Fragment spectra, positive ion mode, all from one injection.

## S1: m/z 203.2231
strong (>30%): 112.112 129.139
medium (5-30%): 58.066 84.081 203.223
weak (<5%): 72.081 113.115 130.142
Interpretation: C10H26N4, seen as [M+H]+. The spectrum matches Spermine, NCCCNCCCCNCCCN (MSI level 2). Retention time: 0.2 min.
Annotated peaks: 58.066 C3H8N+ loss of C7H19N3; 72.081 C4H10N+ loss of C6H17N3; 84.081 C5H10N+ loss of C5H17N3; 129.139 C7H17N2+ (*CCCCNCCCN); 203.223 C10H27N4+ precursor

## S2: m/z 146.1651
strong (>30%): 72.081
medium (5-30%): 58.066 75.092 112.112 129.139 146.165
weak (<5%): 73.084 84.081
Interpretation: Neutral formula C7H19N3 ([M+H]+); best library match spermidine, SMILES NCCCCNCCCN. Retention time: 0.2 min.
Annotated peaks: 58.066 C3H8N+ loss of C4H12N2; 72.081 C4H10N+ (*CCCCN); 75.092 C3H11N2+ loss of C4H9N; 129.139 C7H17N2+ loss of NH3; 146.165 C7H20N3+ precursor

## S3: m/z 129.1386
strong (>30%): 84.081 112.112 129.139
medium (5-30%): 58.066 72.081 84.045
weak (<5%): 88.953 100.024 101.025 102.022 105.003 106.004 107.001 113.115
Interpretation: Composition C7H17N2+; not identified further. Possibly formed in the source. (p = 1.00). Retention time: 0.2 min.
Annotated peaks: 58.066 C3H8N+ loss of C4H9N; 72.081 C4H10N+ loss of C3H7N; 84.081 C5H10N+ loss of C2H7N; 112.112 C7H14N+ loss of NH3; 129.139 C7H17N2+ precursor

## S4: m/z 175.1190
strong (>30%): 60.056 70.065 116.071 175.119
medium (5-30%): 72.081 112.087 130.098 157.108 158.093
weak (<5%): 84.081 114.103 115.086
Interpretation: Level 2: Arginine | C6H14N4O2 | [M+H]+ | N=C(N)NCCCC(N)C(=O)O A positional isomer or stereoisomer could give the same spectrum. Retention time: 0.2 min.
Annotated peaks: 70.065 C4H8N+ loss of C2H7N3O2; 72.081 C4H10N+ loss of C2H5N3O2; 112.087 C5H10N3+ loss of CH5NO2; 114.103 C5H12N3+ loss of CH3NO2; 115.086 C5H11N2O+ loss of CH4N2O; 116.071 C5H10NO2+ (*CCCC(N)C(=O)O); 130.098 C5H12N3O+ loss of CH3NO; 157.108 C6H13N4O+ loss of H2O; 158.093 C6H12N3O2+ loss of NH3; 175.119 C6H15N4O2+ precursor

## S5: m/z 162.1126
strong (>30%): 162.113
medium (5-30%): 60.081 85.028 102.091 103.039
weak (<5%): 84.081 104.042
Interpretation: Composition C7H16NO3+; not identified further. (p = 1.00). Retention time: 0.2 min.
Annotated peaks: 60.081 C3H10N+ loss of C4H6O3; 85.028 C4H5O2+ loss of C3H11NO; 102.091 C5H12NO+ loss of C2H4O2; 103.039 C4H7O3+ loss of C3H9N; 162.113 C7H16NO3+ precursor

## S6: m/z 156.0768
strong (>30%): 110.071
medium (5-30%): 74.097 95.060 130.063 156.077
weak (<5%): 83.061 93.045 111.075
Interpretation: histidine, C6H9N3O2, [M+H]+, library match (level 2). SMILES NC(Cc1cnc[nH]1)C(=O)O Regioisomers cannot be ruled out by MS2. Retention time: 0.2 min.
Annotated peaks: 83.061 C4H7N2+ (*Cc1cnc[nH]1); 93.045 C5H5N2+ loss of CH5NO2; 95.060 C5H7N2+ loss of CH3NO2; 110.071 C5H8N3+ histidine immonium; 156.077 C6H10N3O2+ precursor

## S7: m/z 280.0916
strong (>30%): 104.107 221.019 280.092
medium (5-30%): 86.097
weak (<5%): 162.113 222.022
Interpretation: Glycero-3-phosphocholine, C[N+](C)(C)CCOP(=O)([O-])OCC(O)CO; C8H20NO6P, [M+Na]+. No standard was run. (p = 0.98). Retention time: 0.3 min.
Candidates for C8H20NO6P [M+Na]+, with the chance of each: Glycero-3-phosphocholine, C[N+](C)(C)CCOP(=O)([O-])OCC(O)CO (0.98); other (0.02)
Annotated peaks: 86.097 C5H12N+ loss of C3H8NaO6P; 104.107 C5H14NO+ choline; 221.019 C5H11NaO6P+ (*CCOP(=O)([O-])OCC(O)CO); 280.092 C8H20NNaO6P+ precursor

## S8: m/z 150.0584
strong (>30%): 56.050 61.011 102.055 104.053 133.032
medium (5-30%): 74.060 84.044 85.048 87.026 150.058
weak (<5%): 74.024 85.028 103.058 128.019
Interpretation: Putatively Methionine (C5H11NO2S, [M+H]+): S(C)CCC(N)C(=O)O Stereochemistry is not determined. Retention time: 0.3 min.
Annotated peaks: 56.050 C3H6N+ loss of C2H6O2S; 61.011 C2H5S+ loss of C3H7NO2; 74.024 C2H4NO2+ loss of C3H8S; 74.060 C3H8NO+ loss of C2H4OS; 84.044 C4H6NO+ loss of CH6OS; 85.028 C4H5O2+ loss of CH7NS; 87.026 C4H7S+ loss of CH5NO2; 102.055 C4H8NO2+ loss of CH4S; 104.053 C4H10NS+ loss of CH2O2; 133.032 C5H9O2S+ loss of NH3; 150.058 C5H12NO2S+ precursor

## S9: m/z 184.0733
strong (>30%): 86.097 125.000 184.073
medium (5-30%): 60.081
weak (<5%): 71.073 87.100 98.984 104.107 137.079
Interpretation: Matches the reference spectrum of Phosphocholine. Formula C5H15NO4P, ion [M]+, structure C[N+](C)(C)CCOP(=O)(O)O. Retention time: 0.3 min.
Annotated peaks: 60.081 C3H10N+ protonated trimethylamine; 86.097 C5H12N+ loss of H3PO4; 98.984 H4O4P+ loss of C5H11N; 104.107 C5H14NO+ choline; 125.000 C2H6O4P+ loss of C3H9N; 184.073 C5H15NO4P+ precursor

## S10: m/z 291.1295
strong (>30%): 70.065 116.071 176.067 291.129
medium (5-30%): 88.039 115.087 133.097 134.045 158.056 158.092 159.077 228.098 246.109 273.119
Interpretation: Putatively Argininosuccinic acid (C10H18N4O6, [M+H]+): N=C(NCCCC(N)C(=O)O)NC(CC(=O)O)C(=O)O A positional isomer or stereoisomer could give the same spectrum. Retention time: 0.3 min.
Annotated peaks: 70.065 C4H8N+; 88.039 C3H6NO2+; 115.087 C5H11N2O+ loss of C5H8N2O5; 116.071 C5H10NO2+ (*CCCC(N)C(=O)O); 133.097 C5H13N2O2+ (*NCCCC(N)C(=O)O); 134.045 C4H8NO4+ (*NC(CC(=O)O)C(=O)O); 158.056 C5H8N3O3+ loss of C5H11NO3; 159.077 C6H11N2O3+ loss of C4H8N2O3; 176.067 C5H10N3O4+ (*NC(=N)NC(CC(=O)O)C(=O)O); 228.098 C9H14N3O4+ loss of CH5NO2; 246.109 C9H16N3O5+ loss of CH3NO; 273.119 C10H17N4O5+ loss of H2O; 291.129 C10H19N4O6+ precursor

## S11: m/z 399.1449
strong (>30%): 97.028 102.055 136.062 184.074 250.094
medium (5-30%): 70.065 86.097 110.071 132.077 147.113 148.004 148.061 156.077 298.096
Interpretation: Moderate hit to S-adenosyl-L-methionine, C[S+](CCC(N)C(=O)[O-])CC1OC(n2cnc3c(N)ncnc32)C(O)C1O; C15H22N6O5S as [M+H]+. The formula is firmer than the structure. Retention time: 0.3 min.
Annotated peaks: 97.028 C5H5O2+; 102.055 C4H8NO2+; 136.062 C5H6N5+; 250.094 C10H12N5O3+ loss of C5H11NO2S; 298.096 C11H16N5O3S+ loss of C4H7NO2

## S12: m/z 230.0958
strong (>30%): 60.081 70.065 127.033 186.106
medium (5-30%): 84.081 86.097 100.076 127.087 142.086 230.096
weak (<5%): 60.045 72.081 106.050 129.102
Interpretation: [M+H]+ of C9H15N3O2S. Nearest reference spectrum Ergothioneine, C(c1c[nH]c(=S)[nH]1)C(C(=O)[O-])[N+](C)(C)C; the fit is partial, so an isomer is as likely. Retention time: 0.3 min.
Annotated peaks: 60.081 C3H10N+ loss of C6H6N2O2S; 127.033 C5H7N2S+ loss of C4H9NO2; 186.106 C8H16N3S+ loss of CO2; 230.096 C9H16N3O2S+ precursor

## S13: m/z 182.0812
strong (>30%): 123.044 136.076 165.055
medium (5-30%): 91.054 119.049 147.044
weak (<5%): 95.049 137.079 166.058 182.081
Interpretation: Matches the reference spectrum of Tyrosine. Formula C9H11NO3, ion [M+H]+, structure NC(Cc1ccc(O)cc1)C(=O)O. Retention time: 0.3 min.
Annotated peaks: 91.054 C7H7+ loss of C2H5NO3; 95.049 C6H7O+ loss of C3H5NO2; 119.049 C8H7O+ loss of CH5NO2; 123.044 C7H7O2+ loss of C2H5NO; 136.076 C8H10NO+ loss of CH2O2; 147.044 C9H7O2+ loss of H2O + NH3; 165.055 C9H9O3+ loss of NH3; 182.081 C9H12NO3+ precursor

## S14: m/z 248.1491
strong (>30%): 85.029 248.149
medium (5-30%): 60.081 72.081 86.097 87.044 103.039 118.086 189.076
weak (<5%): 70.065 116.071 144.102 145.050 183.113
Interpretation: [M+H]+ of CAR 4:0;O, C11H21NO5 (rule-based lipid annotation). Retention time: 0.4 min.
Annotated peaks: 60.081 C3H10N+ loss of C8H12O5; 72.081 C4H10N+ loss of C7H12O5; 85.029 C4H5O2+ loss of C7H17NO3; 86.097 C5H12N+ loss of C6H10O5; 87.044 C4H7O2+ loss of C7H15NO3; 103.039 C4H7O3+ loss of C7H15NO2; 118.086 C5H12NO2+ loss of C6H10O3; 144.102 C7H14NO2+ loss of C4H8O3; 145.050 C6H9O4+ loss of C5H13NO; 189.076 C8H13O5+ loss of C3H9N; 248.149 C11H22NO5+ precursor

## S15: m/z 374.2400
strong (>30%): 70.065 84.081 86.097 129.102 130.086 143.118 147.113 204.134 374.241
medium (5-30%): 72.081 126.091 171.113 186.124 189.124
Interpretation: Ion C16H32N5O5+, likely [M+H]+ of C16H31N5O5; structure open. (p = 0.97). Retention time: 0.4 min.
Candidates for C16H31N5O5 [M+H]+, with the chance of each: CC(C)CC(NC(=O)CN)C(=O)NCC(=O)NC(CCCCN)C(=O)O (in silico) (0.19); other (0.81)
Annotated peaks: 70.065 C4H8N+; 72.081 C4H10N+; 84.081 C5H10N+; 86.097 C5H12N+; 126.091 C7H12NO+; 129.102 C6H13N2O+; 130.086 C6H12NO2+; 143.118 C7H15N2O+; 147.113 C6H15N2O2+; 171.113 C8H15N2O2+; 186.124 C8H16N3O2+ loss of C8H16N2O3; 189.124 C8H17N2O3+ loss of C8H15N3O2; 204.134 C8H18N3O3+ loss of C8H14N2O2; 374.241 C16H32N5O5+ precursor

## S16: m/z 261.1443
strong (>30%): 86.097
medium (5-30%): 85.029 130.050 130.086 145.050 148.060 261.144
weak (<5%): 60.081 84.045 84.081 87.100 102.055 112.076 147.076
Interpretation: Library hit: Leu-Glu; C11H20N2O5; [M+H]+; CC(C)CC(N)C(=O)NC(CCC(=O)O)C(=O)O. Stereochemistry is not determined. Retention time: 0.4 min.
Annotated peaks: 84.045 C4H6NO+ loss of C7H15NO4; 84.081 C5H10N+ loss of C6H11NO5; 85.029 C4H5O2+ loss of C7H16N2O3; 86.097 C5H12N+ loss of C6H9NO5; 102.055 C4H8NO2+ loss of C7H13NO3; 130.050 C5H8NO3+ loss of C6H13NO2; 130.086 C6H12NO2+ loss of C5H9NO3; 147.076 C5H11N2O3+ loss of C6H10O2; 148.060 C5H10NO4+ loss of C6H11NO; 261.144 C11H21N2O5+ precursor

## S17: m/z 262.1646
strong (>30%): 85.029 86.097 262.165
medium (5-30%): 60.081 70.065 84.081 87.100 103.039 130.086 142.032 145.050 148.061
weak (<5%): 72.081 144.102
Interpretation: CAR 5:0;O, C12H23NO5, [M+H]+; acylcarnitine by its class-specific fragments. Only the carbons, unsaturation and extra oxygens of the chain are known. Retention time: 0.4 min.
Annotated peaks: 60.081 C3H10N+; 70.065 C4H8N+ loss of C8H16O5; 72.081 C4H10N+ loss of C8H14O5; 84.081 C5H10N+ loss of C7H14O5; 85.029 C4H5O2+ loss of C8H19NO3; 86.097 C5H12N+ loss of C7H12O5; 103.039 C4H7O3+ loss of C8H17NO2; 130.086 C6H12NO2+ loss of C6H12O3; 145.050 C6H9O4+ loss of C6H15NO; 148.061 C5H10NO4+ loss of C7H14O; 262.165 C12H24NO5+ precursor

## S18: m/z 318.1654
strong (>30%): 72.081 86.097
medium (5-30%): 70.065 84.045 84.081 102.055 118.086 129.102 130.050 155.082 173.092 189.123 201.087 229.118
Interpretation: Ion C13H24N3O6+, likely [M+H]+ of C13H23N3O6; structure open. (p = 0.95). Retention time: 0.4 min.
Candidates for C13H23N3O6 [M+H]+, with the chance of each: Val-Ala-Glu, CC(NC(=O)C(N)C(C)C)C(=O)NC(CCC(=O)O)C(=O)O (0.21); other (0.79)
Annotated peaks: 70.065 C4H8N+; 72.081 C4H10N+; 84.045 C4H6NO+; 84.081 C5H10N+; 86.097 C5H12N+; 102.055 C4H8NO2+; 118.086 C5H12NO2+; 129.102 C6H13N2O+ loss of C7H11NO5; 130.050 C5H8NO3+ loss of C8H16N2O3; 155.082 C7H11N2O2+ loss of C6H13NO4; 173.092 C7H13N2O3+ loss of C6H11NO3; 189.123 C8H17N2O3+ loss of C5H7NO3; 201.087 C8H13N2O4+ loss of C5H11NO2; 229.118 C10H17N2O4+ loss of C3H7NO2

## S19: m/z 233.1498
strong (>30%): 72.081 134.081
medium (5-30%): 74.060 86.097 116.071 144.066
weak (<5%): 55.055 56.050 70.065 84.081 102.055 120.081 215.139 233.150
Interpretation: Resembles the [M+H]+ spectrum of Val-Glu (CC(C)C(N)C(=O)NC(CCC(=O)O)C(=O)O, m/z 247.1288); the precursor differs by +H2 -O. (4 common, 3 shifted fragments) So [M+H]+ of C10H20N2O4. Suggests a carbonyl reduced to CH2. The link is tentative. Retention time: 0.4 min.
Annotated peaks: 55.055 C4H7+ loss of C6H14N2O4; 70.065 C4H8N+ loss of C6H13NO4; 72.081 C4H10N+ loss of C6H11NO4; 102.055 C4H8NO2+ loss of C6H13NO2; 116.071 C5H10NO2+ loss of C5H11NO2; 134.081 C5H12NO3+ loss of C5H9NO; 233.150 C10H21N2O4+ precursor

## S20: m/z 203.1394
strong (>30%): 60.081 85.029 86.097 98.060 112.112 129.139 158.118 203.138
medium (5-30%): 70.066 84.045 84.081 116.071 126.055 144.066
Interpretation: Tentative composition C9H19N2O3+. (p = 0.54). Retention time: 0.5 min.
Annotated peaks: 60.081 C3H10N+ loss of C6H9NO3; 70.066 C4H8N+ loss of C5H11NO3; 84.045 C4H6NO+ loss of C5H13NO2; 84.081 C5H10N+ loss of C4H9NO3; 85.029 C4H5O2+ loss of C5H14N2O; 86.097 C5H12N+ loss of C4H7NO3; 98.060 C5H8NO+ loss of C4H11NO2; 112.112 C7H14N+ loss of C2H5NO3; 116.071 C5H10NO2+ loss of C4H9NO; 126.055 C6H8NO2+ loss of C3H11NO; 129.139 C7H17N2+ loss of C2H2O3; 144.066 C6H10NO3+ loss of C3H9N; 158.118 C8H16NO2+ loss of CH3NO; 203.138 C9H19N2O3+ precursor

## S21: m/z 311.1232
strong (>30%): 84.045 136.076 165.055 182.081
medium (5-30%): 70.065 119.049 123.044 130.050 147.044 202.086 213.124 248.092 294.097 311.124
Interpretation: Level 2: Glutamyltyrosine | C14H18N2O6 | [M+H]+ | NC(CCC(O)=NC(Cc1ccc(O)cc1)C(=O)O)C(=O)O A positional isomer or stereoisomer could give the same spectrum. Retention time: 0.5 min.
Annotated peaks: 84.045 C4H6NO+; 119.049 C8H7O+ loss of C6H12N2O5; 123.044 C7H7O2+ loss of C7H12N2O4; 130.050 C5H8NO3+ loss of C9H11NO3; 136.076 C8H10NO+ tyrosine immonium; 147.044 C9H7O2+ loss of C5H12N2O4; 165.055 C9H9O3+ (*C(Cc1ccc(O)cc1)C(=O)O); 182.081 C9H12NO3+ loss of C5H7NO3; 202.086 C12H12NO2+ loss of C2H7NO4; 248.092 C13H14NO4+ loss of CH5NO2; 294.097 C14H16NO6+ loss of NH3; 311.124 C14H19N2O6+ precursor

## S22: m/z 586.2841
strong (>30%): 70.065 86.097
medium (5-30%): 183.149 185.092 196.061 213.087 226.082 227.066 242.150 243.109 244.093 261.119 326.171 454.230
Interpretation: Ion C24H40N7O10+, likely [M+H]+ of C24H39N7O10; structure open. (p = 0.99). Retention time: 0.5 min.
Candidates for C24H39N7O10 [M+H]+, with the chance of each: CCC(C)C(NC(=O)C1CCCN1C(=O)C(N)CC(=O)O)C(=O)NC(CCC(N)=O)C(=O)NC(CC(N)=O)C(=O)O (in silico) (0.17); other (0.83)
Annotated peaks: 70.065 C4H8N+; 86.097 C5H12N+; 183.149 C10H19N2O+; 185.092 C8H13N2O3+; 196.061 C9H10NO4+; 213.087 C9H13N2O4+; 226.082 C9H12N3O4+; 227.066 C9H11N2O5+; 242.150 C11H20N3O3+; 243.109 C9H15N4O4+; 244.093 C9H14N3O5+; 261.119 C9H17N4O5+; 326.171 C15H24N3O5+; 454.230 C20H32N5O7+ loss of C4H8N2O3

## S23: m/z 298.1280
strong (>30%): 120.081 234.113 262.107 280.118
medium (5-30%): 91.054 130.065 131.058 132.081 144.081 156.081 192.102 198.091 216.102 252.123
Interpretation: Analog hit: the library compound | O=CC(NC(Cc1ccccc1)C(=O)O)C(O)C(O)C(O)CO | [M+H]+ | delta -30.0106 | -CH2O. 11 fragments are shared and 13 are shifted. Ion C14H20NO6+, neutral C14H19NO6. The scaffold is a hypothesis. Retention time: 0.5 min.
Annotated peaks: 91.054 C7H7+; 120.081 C8H10N+ loss of C6H10O6; 130.065 C9H8N+ loss of C5H12O6; 132.081 C9H10N+ loss of C5H10O6; 144.081 C10H10N+ loss of C4H10O6; 156.081 C11H10N+ loss of C3H10O6; 192.102 C11H14NO2+ loss of C3H6O4; 198.091 C13H12NO+ loss of CH8O5; 216.102 C13H14NO2+ loss of CH6O4; 234.113 C13H16NO3+ loss of CH2O2 + H2O; 252.123 C13H18NO4+ loss of CH2O2; 262.107 C14H16NO4+ loss of 2 H2O; 280.118 C14H18NO5+ loss of H2O

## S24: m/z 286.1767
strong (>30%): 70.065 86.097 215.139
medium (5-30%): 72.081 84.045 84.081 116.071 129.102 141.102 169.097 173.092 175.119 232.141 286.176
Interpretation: Ion C13H24N3O4+, likely [M+H]+ of C13H23N3O4; structure open. (p = 0.97). Retention time: 0.5 min.
Candidates for C13H23N3O4 [M+H]+, with the chance of each: Ala-Val-Pro, CC(N)C(=O)NC(C(=O)N1CCCC1C(=O)O)C(C)C (0.30); other (0.70)
Annotated peaks: 70.065 C4H8N+; 72.081 C4H10N+; 84.045 C4H6NO+; 84.081 C5H10N+; 86.097 C5H12N+; 116.071 C5H10NO2+ loss of C8H14N2O2; 129.102 C6H13N2O+ loss of C7H11NO3; 141.102 C7H13N2O+ loss of C6H11NO3; 169.097 C8H13N2O2+ loss of C5H11NO2; 173.092 C7H13N2O3+ loss of C6H11NO; 215.139 C10H19N2O3+ loss of C3H5NO; 286.176 C13H24N3O4+ precursor

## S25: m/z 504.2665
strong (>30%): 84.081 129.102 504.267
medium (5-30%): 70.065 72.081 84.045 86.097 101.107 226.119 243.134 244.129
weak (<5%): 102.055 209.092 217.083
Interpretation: Ion C21H38N5O9+, likely [M+H]+ of C21H37N5O9; structure open. (p = 0.97). Retention time: 0.6 min.
Candidates for C21H37N5O9 [M+H]+, with the chance of each: CC(C)CC(NC(=O)C(CCC(=O)O)NC(=O)C(CC(=O)O)NC(=O)C(N)CCCCN)C(=O)O (0.30); CCC(C)C(NC(=O)C(CCC(=O)O)NC(=O)C(CC(=O)O)NC(=O)C(N)CCCCN)C(=O)O (in silico) (0.05); other (0.65)
Annotated peaks: 70.065 C4H8N+; 72.081 C4H10N+; 84.045 C4H6NO+; 84.081 C5H10N+; 86.097 C5H12N+; 101.107 C5H13N2+; 102.055 C4H8NO2+; 129.102 C6H13N2O+; 209.092 C10H13N2O3+; 217.083 C8H13N2O5+; 226.119 C10H16N3O3+; 243.134 C11H19N2O4+; 244.129 C10H18N3O4+; 504.267 C21H38N5O9+ precursor

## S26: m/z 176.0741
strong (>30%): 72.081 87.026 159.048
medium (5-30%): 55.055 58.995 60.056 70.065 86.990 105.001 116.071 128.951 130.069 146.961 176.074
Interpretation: Ion C7H14NO2S+, likely [M+H]+ of C7H13NO2S; structure open. (p = 0.95). Retention time: 0.6 min.
Candidates for C7H13NO2S [M+H]+, with the chance of each: 2-propyl-1,3-thiazolidine-4-carboxylic acid, CCCC1NC(C(=O)O)CS1 (0.42); 2-propan-2-yl-1,3-thiazolidine-4-carboxylic acid, CC(C)C1NC(C(=O)O)CS1 (0.15); other (0.43)
Annotated peaks: 55.055 C4H7+ loss of C3H7NO2S; 58.995 C2H3S+ loss of C5H11NO2; 70.065 C4H8N+ loss of C3H6O2S; 72.081 C4H10N+ loss of C3H4O2S; 86.990 C3H3OS+ loss of C4H11NO; 87.026 C4H7S+ loss of C3H7NO2; 105.001 C3H5O2S+ loss of C4H9N; 116.071 C5H10NO2+ loss of C2H4S; 130.069 C6H12NS+ loss of CH2O2; 159.048 C7H11O2S+ loss of NH3; 176.074 C7H14NO2S+ precursor

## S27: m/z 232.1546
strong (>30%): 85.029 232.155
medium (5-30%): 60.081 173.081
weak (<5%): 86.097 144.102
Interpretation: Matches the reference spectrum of CAR 4:0: C11H22NO4, ion [M]+. Retention time: 0.6 min.
Annotated peaks: 60.081 C3H10N+ loss of C8H12O4; 85.029 C4H5O2+ loss of C7H17NO2; 144.102 C7H14NO2+ loss of C4H8O2; 173.081 C8H13O4+ loss of C3H9N; 232.155 C11H22NO4+ precursor

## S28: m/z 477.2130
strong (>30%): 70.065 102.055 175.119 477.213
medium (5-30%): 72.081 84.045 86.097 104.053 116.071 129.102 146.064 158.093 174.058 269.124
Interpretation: Ion C18H33N6O7S+, likely [M+H]+ of C18H32N6O7S; structure open. (p = 0.96). Retention time: 0.6 min.
Candidates for C18H32N6O7S [M+H]+, with the chance of each: CSCCC(NC(C)=O)C(=O)NC(CCC(=O)O)C(=O)NC(CCCNC(=N)N)C(=O)O (in silico) (0.11); other (0.89)
Annotated peaks: 70.065 C4H8N+; 72.081 C4H10N+; 84.045 C4H6NO+; 86.097 C5H12N+; 102.055 C4H8NO2+; 104.053 C4H10NS+; 116.071 C5H10NO2+; 129.102 C6H13N2O+; 146.064 C6H12NOS+; 158.093 C6H12N3O2+; 174.058 C7H12NO2S+; 175.119 C6H15N4O2+; 269.124 C11H17N4O4+; 477.213 C18H33N6O7S+ precursor

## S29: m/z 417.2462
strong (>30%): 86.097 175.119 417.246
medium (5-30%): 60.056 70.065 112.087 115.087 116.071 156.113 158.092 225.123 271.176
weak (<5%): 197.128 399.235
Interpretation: Ion C17H33N6O6+, likely [M+H]+ of C17H32N6O6; structure open. Likely class: Polypeptides. (p = 0.99). Retention time: 0.6 min.
Annotated peaks: 70.065 C4H8N+; 86.097 C5H12N+; 112.087 C5H10N3+; 115.087 C5H11N2O+; 116.071 C5H10NO2+; 156.113 C7H14N3O+; 158.092 C6H12N3O2+; 175.119 C6H15N4O2+; 197.128 C10H17N2O2+; 225.123 C11H17N2O3+ loss of C6H16N4O3; 271.176 C12H23N4O3+ loss of C5H10N2O3; 399.235 C17H31N6O5+ loss of H2O; 417.246 C17H33N6O6+ precursor

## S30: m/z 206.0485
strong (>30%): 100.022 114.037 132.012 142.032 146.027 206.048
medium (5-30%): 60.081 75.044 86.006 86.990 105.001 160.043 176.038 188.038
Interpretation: Ion C7H12NO4S+, likely [M+H]+ of C7H11NO4S; structure open. (p = 0.84). Retention time: 0.7 min.
Candidates for C7H11NO4S [M+H]+, with the chance of each: CC(C(=O)O)C1NC(C(=O)O)CS1 (in silico) (0.09); CC(=O)C(O)C1NC(C(=O)O)CS1 (in silico) (0.06); other (0.85)
Annotated peaks: 60.081 C3H10N+ loss of C4H2O4S; 75.044 C3H7O2+ loss of C4H5NO2S; 86.006 C3H4NS+ loss of C4H8O4; 86.990 C3H3OS+ loss of C4H9NO3; 100.022 C4H6NS+ loss of C3H6O4; 105.001 C3H5O2S+ loss of C4H7NO2; 114.037 C5H8NS+ loss of C2H4O4; 132.012 C4H6NO2S+ loss of C3H6O2; 142.032 C6H8NOS+ loss of CH2O2 + H2O; 146.027 C5H8NO2S+ loss of C2H4O2; 160.043 C6H10NO2S+ loss of CH2O2; 176.038 C6H10NO3S+ loss of CH2O; 188.038 C7H10NO3S+ loss of H2O; 206.048 C7H12NO4S+ precursor

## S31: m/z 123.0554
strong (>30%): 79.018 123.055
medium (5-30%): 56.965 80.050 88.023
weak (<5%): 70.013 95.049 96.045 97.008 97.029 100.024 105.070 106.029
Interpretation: Ion C6H7N2O+, likely [M+H]+ of C6H6N2O; structure open. (p = 0.97). Retention time: 0.7 min.
Candidates for C6H6N2O [M+H]+, with the chance of each: Nicotinamide, NC(=O)c1cccnc1 (0.42); other (0.58)
Annotated peaks: 79.018 C5H3O+ loss of CH4N2; 80.050 C5H6N+ loss of HNCO; 96.045 C5H6NO+ loss of HCN; 123.055 C6H7N2O+ precursor

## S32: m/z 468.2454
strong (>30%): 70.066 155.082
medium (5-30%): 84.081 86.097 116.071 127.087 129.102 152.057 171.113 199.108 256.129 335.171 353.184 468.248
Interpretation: Ion C21H34N5O7+, likely [M+H]+ of C21H33N5O7; structure open. Likely class: Polypeptides. (p = 0.96). Retention time: 0.7 min.
Candidates for C21H33N5O7 [M+H]+, with the chance of each: CC(O)C(NC(=O)C1CCCN1C(=O)CNC(=O)C1CCCN1)C(=O)N1CCCC1C(=O)O (in silico) (0.19); other (0.81)
Annotated peaks: 70.066 C4H8N+; 84.081 C5H10N+; 86.097 C5H12N+; 116.071 C5H10NO2+; 127.087 C6H11N2O+; 129.102 C6H13N2O+; 152.057 C5H6N5O+; 155.082 C7H11N2O2+; 171.113 C8H15N2O2+; 199.108 C9H15N2O3+; 256.129 C11H18N3O4+; 335.171 C16H23N4O4+ loss of C5H11NO3; 468.248 C21H34N5O7+ precursor

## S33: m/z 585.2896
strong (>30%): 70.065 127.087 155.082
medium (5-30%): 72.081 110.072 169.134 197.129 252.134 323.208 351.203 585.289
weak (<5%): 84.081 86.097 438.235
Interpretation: Ion C25H41N6O10+, likely [M+H]+ of C25H40N6O10; structure open. (p = 0.96). Retention time: 0.7 min.
Candidates for C25H40N6O10 [M+H]+, with the chance of each: CC(C)C(NC(=O)C1CCCN1C(=O)C1CCCN1C(=O)CN)C(=O)NC(CO)C(=O)NC(CCC(=O)O)C(=O)O (in silico) (0.21); other (0.79)
Annotated peaks: 70.065 C4H8N+; 72.081 C4H10N+; 110.072 C5H8N3+; 127.087 C6H11N2O+; 155.082 C7H11N2O2+; 169.134 C9H17N2O+; 197.129 C10H17N2O2+; 252.134 C12H18N3O3+; 351.203 C17H27N4O4+; 585.289 C25H41N6O10+ precursor
